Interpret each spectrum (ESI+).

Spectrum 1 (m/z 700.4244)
m/z 86.095  25.88% / 201.122  69.43% C9H17N2O3+ / 229.119  100.00% C11H13N6+ / 242.151  71.09% C14H18N4+• / 333.092  38.77% C13H13N6O5+ / 342.201  74.32% / 359.226  38.40% C16H31N4O5+ / 470.261  53.66% C23H38N2O8+• / 471.265  29.35% / 583.345  40.43%
Assignment: The ion is C32H58N7O10+. Class: Carboxylic acids and derivatives. RT = 4.4 min

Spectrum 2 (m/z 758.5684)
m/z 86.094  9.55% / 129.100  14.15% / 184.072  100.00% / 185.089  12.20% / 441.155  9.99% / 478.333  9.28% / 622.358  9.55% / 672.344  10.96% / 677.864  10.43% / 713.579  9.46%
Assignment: phosphatidylcholine; PC 34:2; C42H80NO8P; [M+H]+. Only the total of carbons and double bonds is known. RT = 5.8 min

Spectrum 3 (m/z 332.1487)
m/z 77.039  2.85% / 105.033  69.43% C7H5O+ benzoyl / 105.059  2.85% / 145.048  2.30% / 149.058  100.00% C9H9O2+ (*CCOC(=O)c1ccccc1) / 150.063  18.74% / 294.894  2.04%
Assignment: Diethylene glycol dibenzoate, O=C(OCCOCCOC(=O)c1ccccc1)c1ccccc1; C18H18O5, [M+NH4]+. No standard was run. Class: Benzene and substituted derivatives. RT = 6.3 min.
Chance of each structure for C18H18O5 [M+NH4]+: Diethylene glycol dibenzoate, O=C(OCCOCCOC(=O)c1ccccc1)c1ccccc1 0.96; not listed 0.04

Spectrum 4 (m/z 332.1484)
m/z 77.038  3.82% / 105.033  79.05% C7H5O+ benzoyl / 106.035  7.31% / 112.087  2.41% / 149.059  100.00% C9H9O2+ (*CCOC(=O)c1ccccc1) / 150.062  11.70%
Assignment: Diethylene glycol dibenzoate, O=C(OCCOCCOC(=O)c1ccccc1)c1ccccc1; C18H18O5, [M+NH4]+. No standard was run. Class: Benzene and substituted derivatives. RT = 6.3 min.
Chance of each structure for C18H18O5 [M+NH4]+: Diethylene glycol dibenzoate, O=C(OCCOCCOC(=O)c1ccccc1)c1ccccc1 0.95; not listed 0.05

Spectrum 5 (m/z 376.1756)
m/z 77.041  3.48% / 89.064  2.26% / 105.033  50.98% C7H5O+ benzoyl / 149.059  100.00% C9H9O2+ (*CCOC(=O)c1ccccc1) / 150.060  12.61% / 303.025  2.21% / 315.008  2.11%
Assignment: Triethylene glycol dibenzoate, O=C(OCCOCCOCCOC(=O)c1ccccc1)c1ccccc1; C20H22O6, [M+NH4]+. No standard was run. Class: Benzene and substituted derivatives. RT = 6.3 min.
Chance of each structure for C20H22O6 [M+NH4]+: Triethylene glycol dibenzoate, O=C(OCCOCCOCCOC(=O)c1ccccc1)c1ccccc1 0.97; not listed 0.03

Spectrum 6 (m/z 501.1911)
m/z 121.064  64.36% C8H9O+ / 171.080  42.38% / 205.064  54.25% / 261.124  37.16% C19H17O+ / 265.156  95.51% C19H21O+ / 275.140  100.00% C20H19O+ / 276.147  44.24% / 293.150  89.45% / 295.148  37.43% / 313.160  38.38%
Assignment: C25H31F3O5S, [M+H]+: Fluticasone propionate or an isomer (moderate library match). CCC(=O)OC1(C(=O)SCF)C(C)CC2C3CC(F)C4=CC(=O)C=CC4(C)C3(F)C(O)CC21C. Compound class: Lipids and lipid-like molecules > Steroids and steroid derivatives. RT = 6.6 min

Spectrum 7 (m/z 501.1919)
m/z 121.065  41.02% C5H10FO2+ / 179.086  47.05% / 205.065  63.53% / 260.119  27.69% / 265.160  42.94% / 275.142  100.00% / 276.147  39.75% / 293.153  50.49% / 295.147  31.45% / 313.163  31.05% C14H27F2O3S+
Assignment: Level 3: C25H31F3O5S | [M+H]+ | Fluticasone propionate or isomer | CCC(=O)OC1(C(=O)SCF)C(C)CC2C3CC(F)C4=CC(=O)C=CC4(C)C3(F)C(O)CC21C. (Steroids and steroid derivatives). RT = 6.6 min

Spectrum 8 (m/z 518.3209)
m/z 104.106  28.49% C5H14NO+ / 146.979  16.44% / 184.072  3.88% / 313.274  27.12% C22H35N+• / 314.276  5.81% / 415.214  4.00% / 459.247  100.00% C21H41NaO7P+ loss of C3H9N / 460.250  26.22% / 461.260  2.59% / 478.327  2.81%
Assignment: [M+Na]+ of LPC 16:0, C24H50NO7P. RT = 6.7 min

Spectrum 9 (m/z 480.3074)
m/z 95.086  5.92% C7H11+ / 109.100  5.55% C8H13+ / 111.114  10.39% / 121.099  5.75% / 135.115  9.24% / 149.129  5.48% / 308.296  11.06% / 339.287  100.00% C21H39O3+ / 340.294  17.94% / 341.290  6.40%
Assignment: Fragments are those of a lysophosphatidylethanolamine. Mass fits LPE 18:1, C23H46NO7P, as [M+H]+. The chain is known only by its carbons and double bonds. RT = 6.8 min

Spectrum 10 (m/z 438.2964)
m/z 98.983  4.93% H4O4P+ / 155.010  5.81% C3H8O5P+ / 266.283  100.00% C18H36N+ / 267.286  23.60% / 268.294  3.63% / 284.292  19.81% C18H38NO+ / 285.298  3.76% / 364.255  2.44% / 365.265  2.45%
Assignment: [M+H]+ of C21H44NO6P. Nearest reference: LPE O-16:1; the fit is partial. Class: ether lysophosphatidylethanolamine. RT = 6.9 min

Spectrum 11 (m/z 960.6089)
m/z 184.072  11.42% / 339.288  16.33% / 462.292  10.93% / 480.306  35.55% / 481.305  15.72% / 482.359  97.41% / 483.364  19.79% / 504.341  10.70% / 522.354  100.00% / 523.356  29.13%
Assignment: Unknown. RT = 6.9 min

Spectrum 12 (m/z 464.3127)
m/z 84.079  2.71% / 98.985  3.07% / 155.010  6.12% / 292.300  100.00% / 293.302  30.96% / 294.306  3.71% / 310.309  33.72% C20H40NO+ / 311.320  5.91% / 390.280  5.19% / 446.301  2.57% C23H45NO5P+ loss of H2O
Assignment: [M+H]+ of LPE O-18:2, C23H46NO6P; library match, given at the level the spectrum supports. The chain is known only by its carbons and double bonds. Compound class: ether lysophosphatidylethanolamine. RT = 7.0 min

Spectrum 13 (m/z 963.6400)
m/z 310.311  2.05% / 341.304  31.45% / 342.310  4.76% / 421.268  5.11% / 464.312  17.49% / 465.320  5.51% C26H46N2O3P+ / 482.321  100.00% / 483.327  26.46% / 484.329  4.11%
Assignment: The ion is C46H97N2O14P2+. Class: Glycerophospholipids. RT = 7.4 min

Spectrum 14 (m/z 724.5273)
m/z 184.070  15.56% / 191.179  8.65% C14H23+ / 203.175  10.68% / 266.282  9.67% C18H36N+ / 279.272  14.23% / 361.271  100.00% C23H37O3+ / 362.276  12.59% / 363.281  9.14% / 364.262  18.16% C25H34NO+ / 407.240  11.84%
Assignment: The ion is C41H75NO7P+. Class: Glycerophospholipids. RT = 7.6 min

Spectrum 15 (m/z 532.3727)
m/z 86.093  5.63% / 104.108  13.23% / 146.984  5.08% / 213.114  4.58% / 231.060  4.33% / 262.169  4.53% / 380.308  5.23% / 473.298  100.00% C23H47NaO6P+ loss of C3H9N / 474.298  18.91% / 532.367  7.75% C26H56NNaO6P+ (precursor)
Assignment: C26H56NNaO6P+; most likely C26H56NO6P as [M+Na]+. No structure assigned. Class: Glycerophospholipids. RT = 7.6 min.
Chance of each structure for C26H56NO6P [M+Na]+: CCCCCCCCCCCCCCCCCOCC(COP(=O)([O-])OCC[N+](C)(C)C)OC 0.07; 1-O-Hexadecyl-2-O-ethyl-glycero-3-phosphocholine, CCCCCCCCCCCCCCCCOCC(COP(=O)([O-])OCC[N+](C)(C)C)OCC 0.04; not listed 0.89

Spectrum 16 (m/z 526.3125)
m/z 95.080  6.40% / 98.983  12.55% H4O4P+ / 155.007  15.38% / 173.022  6.40% / 184.071  18.08% / 339.290  7.95% / 341.304  100.00% C21H41O3+ / 342.308  19.20% / 343.312  7.17% / 354.303  5.84%
Assignment: The ion is C24H49NO9P+. Class: Glycerophospholipids. RT = 7.7 min

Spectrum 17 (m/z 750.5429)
m/z 184.074  100.00% / 361.271  63.82% C23H37O3+ / 362.272  12.99% / 385.270  25.34% / 387.290  43.38% C28H37N+• / 605.550  30.64% C42H71NO+• / 606.552  38.28% / 607.554  17.97% / 609.524  31.18% / 611.528  15.48%
Assignment: The ion is C43H77NO7P+. Class: Glycerophospholipids. RT = 7.7 min

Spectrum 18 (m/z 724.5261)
m/z 97.065  9.19% / 133.100  10.28% C10H13+ / 184.076  14.56% / 203.180  15.91% / 269.227  8.91% / 279.265  15.88% C19H35O+ / 337.266  9.70% / 361.274  100.00% C26H35N+• / 362.276  26.39% / 364.259  26.34% C18H39NO4P+
Assignment: The ion is C41H75NO7P+. Class: Glycerophospholipids. RT = 7.9 min

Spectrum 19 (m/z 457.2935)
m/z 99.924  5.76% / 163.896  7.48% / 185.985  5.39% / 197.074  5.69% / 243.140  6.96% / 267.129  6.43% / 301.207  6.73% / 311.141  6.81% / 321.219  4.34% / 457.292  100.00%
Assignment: No annotation. RT = 8.1 min

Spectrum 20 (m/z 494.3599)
m/z 155.007  4.28% / 173.130  5.80% / 322.346  100.00% C22H44N+ / 323.350  18.59% / 324.354  2.97% / 340.358  31.88% / 341.365  3.09% / 420.324  9.56% / 476.351  5.89% / 494.362  5.62% C25H53NO6P+ (precursor)
Assignment: LPE O-20:1, C25H52NO6P, [M+H]+ (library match). Double-bond position and branching are not determined. (ether lysophosphatidylethanolamine). RT = 8.3 min

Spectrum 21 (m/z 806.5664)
m/z 146.981  25.81% / 184.073  100.00% / 601.518  7.42% / 621.483  6.49% / 623.501  20.64% / 624.499  12.19% / 747.493  34.25% C43H72O8P+ loss of C3H9N / 748.492  9.78% / 749.513  11.99% / 806.565  39.38% C46H81NO8P+ (precursor)
Assignment: C46H81NO8P+; most likely C46H80NO8P as [M+H]+. No structure assigned. Class: Glycerophospholipids. RT = 8.4 min

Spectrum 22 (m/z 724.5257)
m/z 184.073  13.33% / 203.180  10.12% / 266.282  6.63% C18H36N+ / 279.268  11.62% / 330.278  5.58% C22H36NO+ / 337.273  5.11% / 361.272  100.00% C23H37O3+ / 362.276  20.50% / 364.260  23.28% C25H34NO+ / 583.504  9.95% C39H67O3+
Assignment: The ion is C41H75NO7P+. Class: Glycerophospholipids. RT = 8.4 min

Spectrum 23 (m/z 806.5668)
m/z 146.980  15.44% / 184.072  100.00% / 185.074  8.36% / 361.276  6.11% / 601.514  5.83% C39H69O4+ / 623.499  16.89% C41H67O4+ / 624.500  6.98% / 747.493  12.49% C43H72O8P+ loss of C3H9N / 748.496  6.47% / 806.566  24.94% C46H81NO8P+ (precursor)
Assignment: C46H81NO8P+; most likely C46H80NO8P as [M+H]+. No structure assigned. Class: Glycerophospholipids. RT = 8.4 min

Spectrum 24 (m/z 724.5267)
m/z 131.086  10.85% / 184.073  24.43% / 203.179  8.74% C15H23+ / 266.283  16.10% C18H36N+ / 269.224  7.87% C20H29+ / 279.267  17.90% C19H35O+ / 337.270  8.04% C21H37O3+ / 361.273  100.00% C26H35N+• / 362.275  32.64% / 364.259  24.93% C18H39NO4P+
Assignment: The ion is C41H75NO7P+. Class: Glycerophospholipids. RT = 8.4 min

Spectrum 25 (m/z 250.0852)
m/z 151.054  13.44% / 152.060  7.13% / 169.064  14.60% / 176.061  96.88% C14H8+• / 177.069  43.95% C14H9+ loss of C2H3NO2 / 178.076  34.38% C14H10+• / 203.072  100.00% C15H9N+• / 204.079  58.20% C15H10N+ loss of CH2O2 / 205.082  11.85% / 232.076  8.95%
Assignment: Tentative: 2-Cyano-3,3-diphenylacrylic acid (C16H11NO2, [M+H]+), N#CC(C(=O)O)=C(c1ccccc1)c1ccccc1, or a close isomer. RT = 8.5 min

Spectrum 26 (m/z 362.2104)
m/z 105.032  16.66% C7H5O+ / 177.069  9.50% C14H9+ / 178.076  4.61% / 203.071  10.54% C15H9N+• / 204.080  54.93% C15H10N+ (*C(C#N)=C(c1ccccc1)c1ccccc1) / 205.082  6.62% / 222.090  4.97% / 232.074  100.00% C16H10NO+ (*C(=O)C(C#N)=C(c1ccccc1)c1ccccc1) / 233.077  12.66% / 250.086  17.44%
Assignment: Level 2: Octocrylene | C24H27NO2 | [M+H]+ | CCCCC(CC)COC(=O)C(C#N)=C(c1ccccc1)c1ccccc1 Isomers are not excluded. (Benzene and substituted derivatives). RT = 8.5 min

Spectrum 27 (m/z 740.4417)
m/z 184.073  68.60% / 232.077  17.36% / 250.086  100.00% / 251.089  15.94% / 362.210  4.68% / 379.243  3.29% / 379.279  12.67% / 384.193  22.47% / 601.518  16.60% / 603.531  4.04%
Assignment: Unassigned. RT = 8.5 min

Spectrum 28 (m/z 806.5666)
m/z 146.981  49.12% / 184.073  66.26% / 601.518  15.12% C42H67NO+• / 623.499  70.26% / 624.504  24.95% / 625.513  15.65% / 747.492  66.89% C43H72O8P+ loss of C3H9N / 748.496  29.91% / 749.506  21.13% C43H74O8P+ loss of C3H7N / 806.566  100.00% C46H81NO8P+ (precursor)
Assignment: C46H81NO8P+; most likely C46H80NO8P as [M+H]+. No structure assigned. Class: Glycerophospholipids. RT = 8.6 min

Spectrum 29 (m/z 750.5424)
m/z 184.073  100.00% / 361.273  92.29% C23H37O3+ / 362.278  18.07% / 364.257  12.57% C18H39NO4P+ / 387.288  77.69% / 388.289  13.71% / 390.280  21.13% / 605.550  12.59% C42H71NO+• / 606.550  15.62% / 609.530  11.60%
Assignment: The ion is C43H77NO7P+. Class: Glycerophospholipids. RT = 8.7 min

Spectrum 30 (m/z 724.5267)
m/z 129.053  6.89% C6H9O3+ / 133.100  8.26% C10H13+ / 184.073  23.74% / 203.178  14.26% C15H23+ / 266.283  10.02% / 269.227  8.33% / 279.270  12.36% / 361.273  100.00% / 362.278  20.36% / 364.263  22.80%
Assignment: The ion is C41H75NO7P+. Class: Glycerophospholipids. RT = 8.9 min

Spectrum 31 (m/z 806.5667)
m/z 146.982  10.16% C4H4O4P+ / 184.073  100.00% / 601.527  3.99% / 623.503  18.96% C44H65NO+• / 624.505  4.68% / 625.527  3.81% / 747.493  14.09% C43H72O8P+ loss of C3H9N / 748.488  5.45% C42H71NO8P+ loss of C4H10 / 749.508  4.70% C43H74O8P+ loss of C3H7N / 806.563  29.81%
Assignment: C46H81NO8P+; most likely C46H80NO8P as [M+H]+. No structure assigned. Class: Glycerophospholipids. RT = 8.9 min

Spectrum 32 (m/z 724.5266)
m/z 119.083  6.09% / 184.073  23.75% / 203.179  6.78% / 266.284  11.65% / 269.226  8.97% / 279.267  20.28% C19H35O+ / 337.272  10.11% C21H37O3+ / 361.273  100.00% / 362.276  31.08% / 364.260  30.93%
Assignment: The ion is C41H75NO7P+. Class: Glycerophospholipids. RT = 8.9 min

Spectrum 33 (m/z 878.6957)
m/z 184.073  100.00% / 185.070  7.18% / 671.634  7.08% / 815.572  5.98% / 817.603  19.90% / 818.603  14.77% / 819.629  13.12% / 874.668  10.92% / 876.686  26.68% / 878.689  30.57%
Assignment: Lipid: PC O-44:5 (C52H96NO7P, [M+H]+). Sum composition; the individual chains are not resolved. RT = 8.9 min

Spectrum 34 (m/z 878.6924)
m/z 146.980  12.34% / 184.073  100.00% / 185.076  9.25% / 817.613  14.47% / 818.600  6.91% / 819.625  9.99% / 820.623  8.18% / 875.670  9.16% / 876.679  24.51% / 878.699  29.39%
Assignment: No confident match or formula. RT = 9.0 min

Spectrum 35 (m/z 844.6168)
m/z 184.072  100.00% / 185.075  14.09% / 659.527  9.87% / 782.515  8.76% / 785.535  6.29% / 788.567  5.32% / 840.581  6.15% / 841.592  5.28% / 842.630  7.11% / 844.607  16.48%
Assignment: ether phosphatidylcholine; PC O-42:8; C50H86NO7P; [M+H]+. RT = 9.2 min

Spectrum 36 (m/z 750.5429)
m/z 184.073  100.00% / 185.076  11.13% / 361.272  62.89% C23H37O3+ / 362.275  16.09% / 364.261  14.79% C25H34NO+ / 385.273  9.81% / 387.289  56.93% C28H37N+• / 388.290  11.69% / 390.276  18.64% C27H36NO+ / 609.521  8.67% C41H69O3+
Assignment: The ion is C43H77NO7P+. Class: Glycerophospholipids. RT = 9.2 min

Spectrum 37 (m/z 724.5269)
m/z 184.072  27.83% / 203.180  14.94% / 279.268  13.44% / 361.273  100.00% / 362.275  21.95% / 364.261  28.42% C25H34NO+ / 542.491  38.18% C36H64NO2+ / 543.491  11.07% / 666.481  33.37% C38H69NO6P+ loss of C3H6O / 667.483  13.50%
Assignment: The ion is C41H75NO7P+. Class: Glycerophospholipids. RT = 9.4 min

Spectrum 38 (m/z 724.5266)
m/z 184.073  30.18% / 203.180  11.73% / 279.266  13.02% C19H35O+ / 361.273  100.00% / 362.275  22.52% / 364.263  28.76% / 542.491  28.44% C36H64NO2+ / 543.492  11.14% / 666.483  33.52% C38H69NO6P+ loss of C3H6O / 667.488  12.49%
Assignment: The ion is C41H75NO7P+. Class: Glycerophospholipids. RT = 9.4 min

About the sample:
Sample origin: Homo sapiens
Instrument: maXis
Study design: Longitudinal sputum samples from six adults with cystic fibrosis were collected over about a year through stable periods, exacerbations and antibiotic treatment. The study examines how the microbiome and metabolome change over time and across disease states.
Sample metadata: extract: ethyl acetate and methanol; method: Bruker maXis Impact II, C18 reversed-phase LC-MS/MS; clinical group: cystic fibrosis; material: sputum
Title: Longitudinal CF Sputum Samples
Keywords: Cystic Fibrosis
